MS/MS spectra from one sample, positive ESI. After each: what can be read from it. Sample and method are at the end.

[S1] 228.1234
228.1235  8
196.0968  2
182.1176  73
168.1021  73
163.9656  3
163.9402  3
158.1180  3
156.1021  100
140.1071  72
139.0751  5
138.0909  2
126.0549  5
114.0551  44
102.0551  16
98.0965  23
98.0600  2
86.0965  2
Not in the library, but it fragments like a known compound (CC(=O)OCC(NC(CC(C)C)C(=O)O)C(=O)O) offset by -34.0055 = -H2O2. Formula C11H17NO4, [M+H]+. The scaffold is a hypothesis. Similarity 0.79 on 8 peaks. Retention time: 7.8 min.
Fragment ions: 228.1235 = C11H18NO4+ (precursor); 182.1176 = C10H16NO2+ (loss of CH2O2); 168.1021 = C9H14NO2+ (loss of C2H4O2); 156.1021 = C8H14NO2+ (loss of C3H4O2); 140.1071 = C8H14NO+ (loss of C3H4O3); 138.0909 = C8H12NO+ (loss of C3H6O3); 126.0549 = C6H8NO2+; 114.0551 = C5H8NO2+; 86.0965 = C5H12N+

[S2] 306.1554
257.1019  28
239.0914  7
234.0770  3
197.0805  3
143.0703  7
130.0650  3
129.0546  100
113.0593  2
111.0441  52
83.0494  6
Ion C13H24NO7+, likely [M+NH4]+ of C13H20O7; structure open. Estimated probability 0.95. Retention time: 7.9 min.
Fragment ions: 257.1019 = C12H17O6+ (loss of CH7NO); 239.0914 = C12H15O5+ (loss of CH9NO2); 143.0703 = C7H11O3+; 129.0546 = C6H9O3+; 111.0441 = C6H7O2+; 83.0494 = C5H7O+

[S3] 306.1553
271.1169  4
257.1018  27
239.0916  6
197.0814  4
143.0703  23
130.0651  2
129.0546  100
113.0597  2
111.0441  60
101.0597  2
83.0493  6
Composition C13H24NO7+; not identified further. Estimated probability 1.00. Retention time: 7.7 min.
Fragment ions: 271.1169 = C13H19O6+ (loss of H2O + NH3); 257.1018 = C12H17O6+ (loss of CH7NO); 239.0916 = C12H15O5+ (loss of CH9NO2); 197.0814 = C10H13O4+; 143.0703 = C7H11O3+; 129.0546 = C6H9O3+; 111.0441 = C6H7O2+; 83.0493 = C5H7O+

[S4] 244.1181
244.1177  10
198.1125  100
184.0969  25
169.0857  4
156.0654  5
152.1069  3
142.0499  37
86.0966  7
Ion C11H18NO5+, likely [M+H]+ of C11H17NO5; structure open. Class: Carboxylic acids and derivatives. Estimated probability 0.80. Retention time: 7.8 min.
Fragment ions: 244.1177 = C11H18NO5+ (precursor); 198.1125 = C10H16NO3+ (loss of CH2O2); 184.0969 = C9H14NO3+ (loss of C2H4O2); 156.0654 = C7H10NO3+ (loss of C4H8O2); 142.0499 = C6H8NO3+; 86.0966 = C5H12N+
Ranked candidates for C11H17NO5 [M+H]+: CC(C)CC(C(=O)O)N1CC(C(=O)O)CC1=O (0.37); CCC(C)C(C(=O)O)N1CC(C(=O)O)CC1=O (0.05); other (0.58)

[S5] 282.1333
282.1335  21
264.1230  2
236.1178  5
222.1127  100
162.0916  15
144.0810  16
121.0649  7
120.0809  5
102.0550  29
Ion C14H20NO5+, likely [M+H]+ of C14H19NO5; structure open. Estimated probability 0.99. Retention time: 7.9 min.
Fragment ions: 282.1335 = C14H20NO5+ (precursor); 222.1127 = C12H16NO3+ (loss of C2H4O2); 162.0916 = C10H12NO+; 144.0810 = C10H10N+; 121.0649 = C8H9O+; 120.0809 = C8H10N+; 102.0550 = C4H8NO2+
Ranked candidates for C14H19NO5 [M+H]+: COC(=O)C(CO)NC(Cc1ccccc1)C(=O)OC (in silico) (0.14); other (0.86)

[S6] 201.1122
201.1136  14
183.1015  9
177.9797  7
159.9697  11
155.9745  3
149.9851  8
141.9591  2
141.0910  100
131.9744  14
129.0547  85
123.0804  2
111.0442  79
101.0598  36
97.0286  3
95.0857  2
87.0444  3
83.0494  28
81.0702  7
Composition C10H17O4+; not identified further. Estimated probability 0.99. Retention time: 7.8 min.
Fragment ions: 201.1136 = C10H17O4+ (precursor); 183.1015 = C10H15O3+ (loss of H2O); 141.0910 = C8H13O2+ (loss of C2H4O2); 129.0547 = C6H9O3+ (loss of C4H8O); 111.0442 = C6H7O2+ (loss of C4H10O2); 101.0598 = C5H9O2+; 83.0494 = C5H7O+; 81.0702 = C6H9+

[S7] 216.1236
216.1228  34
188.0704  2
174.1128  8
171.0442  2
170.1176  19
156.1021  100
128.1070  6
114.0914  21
Ion C10H18NO4+, likely [M+H]+ of C10H17NO4; structure open. Class: Carboxylic acids and derivatives. Estimated probability 0.89. Retention time: 8.0 min.
Fragment ions: 216.1228 = C10H18NO4+ (precursor); 174.1128 = C8H16NO3+ (loss of C2H2O); 170.1176 = C9H16NO2+ (loss of CH2O2); 156.1021 = C8H14NO2+ (loss of C2H4O2); 128.1070 = C7H14NO+ (loss of C3H4O3); 114.0914 = C6H12NO+

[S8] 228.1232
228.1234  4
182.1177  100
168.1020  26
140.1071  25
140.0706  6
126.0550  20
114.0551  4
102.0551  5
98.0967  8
Ion C11H18NO4+, likely [M+H]+ of C11H17NO4; structure open. Class: Carboxylic acids and derivatives. Estimated probability 0.94. Retention time: 7.7 min.
Fragment ions: 228.1234 = C11H18NO4+ (precursor); 182.1177 = C10H16NO2+ (loss of CH2O2); 168.1020 = C9H14NO2+ (loss of C2H4O2); 140.1071 = C8H14NO+ (loss of C3H4O3); 140.0706 = C7H10NO2+ (loss of C4H8O2); 126.0550 = C6H8NO2+; 102.0551 = C4H8NO2+; 98.0967 = C6H12N+
Ranked candidates for C11H17NO4 [M+H]+: 2-(2,6-dioxopiperidin-1-yl)-4-methylpentanoic acid, CC(C)CC(C(=O)O)N1C(=O)CCCC1=O (0.14); 2-(2,6-dioxopiperidin-1-yl)-3-methylpentanoic acid, CCC(C)C(C(=O)O)N1C(=O)CCCC1=O (0.14); 2-(2,6-dioxopiperidin-1-yl)hexanoic acid, CCCCC(C(=O)O)N1C(=O)CCCC1=O (0.08); other (0.64)

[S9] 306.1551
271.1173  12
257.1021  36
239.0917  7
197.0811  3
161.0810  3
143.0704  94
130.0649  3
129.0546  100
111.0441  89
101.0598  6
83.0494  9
Composition C13H24NO7+; not identified further. Estimated probability 1.00. Retention time: 7.8 min.
Fragment ions: 271.1173 = C13H19O6+ (loss of H2O + NH3); 257.1021 = C12H17O6+ (loss of CH7NO); 239.0917 = C12H15O5+ (loss of CH9NO2); 143.0704 = C7H11O3+; 129.0546 = C6H9O3+; 111.0441 = C6H7O2+; 101.0598 = C5H9O2+; 83.0494 = C5H7O+

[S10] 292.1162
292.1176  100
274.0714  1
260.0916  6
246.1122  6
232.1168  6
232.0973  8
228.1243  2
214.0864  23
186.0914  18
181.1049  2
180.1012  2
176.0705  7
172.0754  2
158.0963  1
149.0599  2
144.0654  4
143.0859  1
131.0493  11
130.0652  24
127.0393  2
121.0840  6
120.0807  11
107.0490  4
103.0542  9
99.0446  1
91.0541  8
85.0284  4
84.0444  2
Composition C15H18NO5+; not identified further. Estimated probability 1.00. Retention time: 7.9 min.
Fragment ions: 292.1176 = C15H18NO5+ (precursor); 260.0916 = C14H14NO4+ (loss of CH4O); 246.1122 = C14H16NO3+ (loss of CH2O2); 232.0973 = C13H14NO3+ (loss of C2H4O2); 214.0864 = C13H12NO2+ (loss of C2H6O3); 186.0914 = C12H12NO+; 180.1012 = C10H14NO2+; 176.0705 = C10H10NO2+; 172.0754 = C11H10NO+; 158.0963 = C11H12N+; 149.0599 = C9H9O2+; 144.0654 = C6H10NO3+; 143.0859 = C11H11+; 131.0493 = C9H7O+; 130.0652 = C9H8N+; 127.0393 = C6H7O3+; 120.0807 = C8H10N+; 107.0490 = C7H7O+; 103.0542 = C8H7+; 99.0446 = C5H7O2+; 91.0541 = C7H7+; 85.0284 = C4H5O2+; 84.0444 = C4H6NO+

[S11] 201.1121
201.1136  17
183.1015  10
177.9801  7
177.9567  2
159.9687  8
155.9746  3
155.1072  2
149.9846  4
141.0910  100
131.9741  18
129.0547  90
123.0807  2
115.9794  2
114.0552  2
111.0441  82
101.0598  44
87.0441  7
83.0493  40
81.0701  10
Composition C10H17O4+; not identified further. Estimated probability 0.99. Retention time: 7.9 min.
Fragment ions: 201.1136 = C10H17O4+ (precursor); 183.1015 = C10H15O3+ (loss of H2O); 141.0910 = C8H13O2+ (loss of C2H4O2); 129.0547 = C6H9O3+ (loss of C4H8O); 111.0441 = C6H7O2+ (loss of C4H10O2); 101.0598 = C5H9O2+; 87.0441 = C4H7O2+; 83.0493 = C5H7O+; 81.0701 = C6H9+

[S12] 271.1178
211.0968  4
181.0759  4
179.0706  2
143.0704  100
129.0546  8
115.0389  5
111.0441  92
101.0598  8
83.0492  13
Best ion formula, uncertain: C13H19O6+. Estimated probability 0.68. Retention time: 7.7 min.
Fragment ions: 211.0968 = C11H15O4+ (loss of C2H4O2); 143.0704 = C7H11O3+; 129.0546 = C6H9O3+; 115.0389 = C5H7O3+; 111.0441 = C6H7O2+; 101.0598 = C5H9O2+; 83.0492 = C5H7O+

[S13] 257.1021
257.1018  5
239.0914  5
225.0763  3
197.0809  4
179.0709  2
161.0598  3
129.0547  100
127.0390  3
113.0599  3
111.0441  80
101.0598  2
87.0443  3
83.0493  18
Composition C12H17O6+; not identified further. Estimated probability 0.99. Retention time: 7.8 min.
Fragment ions: 257.1018 = C12H17O6+ (precursor); 239.0914 = C12H15O5+ (loss of H2O); 129.0547 = C6H9O3+; 111.0441 = C6H7O2+; 83.0493 = C5H7O+

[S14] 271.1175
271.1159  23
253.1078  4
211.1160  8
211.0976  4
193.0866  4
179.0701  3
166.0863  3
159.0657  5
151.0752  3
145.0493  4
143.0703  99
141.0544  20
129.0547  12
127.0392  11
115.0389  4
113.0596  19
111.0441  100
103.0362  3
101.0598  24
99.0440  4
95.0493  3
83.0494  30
Best ion formula, uncertain: C13H19O6+. Estimated probability 0.68. Retention time: 7.8 min.
Fragment ions: 271.1159 = C13H19O6+ (precursor); 159.0657 = C7H11O4+; 143.0703 = C7H11O3+; 141.0544 = C7H9O3+; 129.0547 = C6H9O3+; 127.0392 = C6H7O3+; 115.0389 = C5H7O3+; 113.0596 = C6H9O2+; 111.0441 = C6H7O2+; 101.0598 = C5H9O2+; 83.0494 = C5H7O+

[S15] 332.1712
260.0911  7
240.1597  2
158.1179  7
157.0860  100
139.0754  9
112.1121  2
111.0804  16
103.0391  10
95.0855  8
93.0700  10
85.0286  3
Composition C15H26NO7+; not identified further. Estimated probability 1.00. Retention time: 8.1 min.
Fragment ions: 158.1179 = C8H16NO2+; 157.0860 = C8H13O3+; 139.0754 = C8H11O2+; 111.0804 = C7H11O+; 103.0391 = C4H7O3+; 95.0855 = C7H11+; 93.0700 = C7H9+

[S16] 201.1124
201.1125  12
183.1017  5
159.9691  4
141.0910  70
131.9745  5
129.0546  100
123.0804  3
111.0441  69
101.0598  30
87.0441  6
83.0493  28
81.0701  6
Composition C10H17O4+; not identified further. Estimated probability 0.99. Retention time: 8.0 min.
Fragment ions: 201.1125 = C10H17O4+ (precursor); 183.1017 = C10H15O3+ (loss of H2O); 141.0910 = C8H13O2+ (loss of C2H4O2); 129.0546 = C6H9O3+ (loss of C4H8O); 111.0441 = C6H7O2+ (loss of C4H10O2); 101.0598 = C5H9O2+; 87.0441 = C4H7O2+; 83.0493 = C5H7O+; 81.0701 = C6H9+

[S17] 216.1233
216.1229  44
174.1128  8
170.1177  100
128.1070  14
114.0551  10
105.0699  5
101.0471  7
Ion C10H18NO4+, likely [M+H]+ of C10H17NO4; structure open. Estimated probability 0.97. Retention time: 7.8 min.
Fragment ions: 216.1229 = C10H18NO4+ (precursor); 174.1128 = C8H16NO3+ (loss of C2H2O); 170.1177 = C9H16NO2+ (loss of CH2O2); 128.1070 = C7H14NO+ (loss of C3H4O3); 114.0551 = C5H8NO2+; 105.0699 = C8H9+

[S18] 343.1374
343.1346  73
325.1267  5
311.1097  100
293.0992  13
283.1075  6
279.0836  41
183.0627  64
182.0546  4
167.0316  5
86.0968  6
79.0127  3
Composition C14H24NaO8+; not identified further. Estimated probability 0.99. Retention time: 7.6 min.
Fragment ions: 343.1346 = C14H24NaO8+ (precursor); 325.1267 = C14H22NaO7+ (loss of H2O); 311.1097 = C13H20NaO7+ (loss of CH4O); 183.0627 = C7H12NaO4+; 167.0316 = C6H8NaO4+

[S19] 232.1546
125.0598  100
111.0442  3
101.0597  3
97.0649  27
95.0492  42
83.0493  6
Composition C11H22NO4+; not identified further. Estimated probability 1.00. Retention time: 7.7 min.
Fragment ions: 125.0598 = C7H9O2+; 97.0649 = C6H9O+; 95.0492 = C6H7O+; 83.0493 = C5H7O+

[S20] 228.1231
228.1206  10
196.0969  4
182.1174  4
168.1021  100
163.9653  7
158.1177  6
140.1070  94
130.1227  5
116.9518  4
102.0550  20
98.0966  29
Composition C11H18NO4+; not identified further. Class: Carboxylic acids and derivatives. Estimated probability 1.00. Retention time: 8.0 min.
Fragment ions: 228.1206 = C11H18NO4+ (precursor); 196.0969 = C10H14NO3+ (loss of CH4O); 168.1021 = C9H14NO2+ (loss of C2H4O2); 158.1177 = C8H16NO2+ (loss of C3H2O2); 140.1070 = C8H14NO+ (loss of C3H4O3); 130.1227 = C7H16NO+ (loss of C4H2O3); 102.0550 = C4H8NO2+; 98.0966 = C6H12N+

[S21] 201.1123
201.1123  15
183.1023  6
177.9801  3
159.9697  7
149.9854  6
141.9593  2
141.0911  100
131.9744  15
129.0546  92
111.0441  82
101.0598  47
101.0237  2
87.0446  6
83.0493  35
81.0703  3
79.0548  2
Composition C10H17O4+; not identified further. Estimated probability 0.99. Retention time: 7.7 min.
Fragment ions: 201.1123 = C10H17O4+ (precursor); 183.1023 = C10H15O3+ (loss of H2O); 141.0911 = C8H13O2+ (loss of C2H4O2); 129.0546 = C6H9O3+ (loss of C4H8O); 111.0441 = C6H7O2+ (loss of C4H10O2); 101.0598 = C5H9O2+; 87.0446 = C4H7O2+; 83.0493 = C5H7O+

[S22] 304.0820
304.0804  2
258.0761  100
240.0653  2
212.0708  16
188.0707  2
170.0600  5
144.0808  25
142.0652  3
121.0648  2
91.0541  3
Ion C15H14NO6+, likely [M+H]+ of C15H13NO6; structure open. Estimated probability 0.98. Retention time: 7.7 min.
Fragment ions: 304.0804 = C15H14NO6+ (precursor); 258.0761 = C14H12NO4+ (loss of CH2O2); 212.0708 = C13H10NO2+ (loss of C2H4O4); 170.0600 = C11H8NO+; 144.0808 = C10H10N+

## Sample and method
Sample origin: Serratia plymuthica
MS platform: Q-Exactive
Preparation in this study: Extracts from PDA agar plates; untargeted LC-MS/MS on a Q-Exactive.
Sample metadata: treatment: monoculture; medium: PDA agar
Study: Fusarium - Serratia Interaction
Accession: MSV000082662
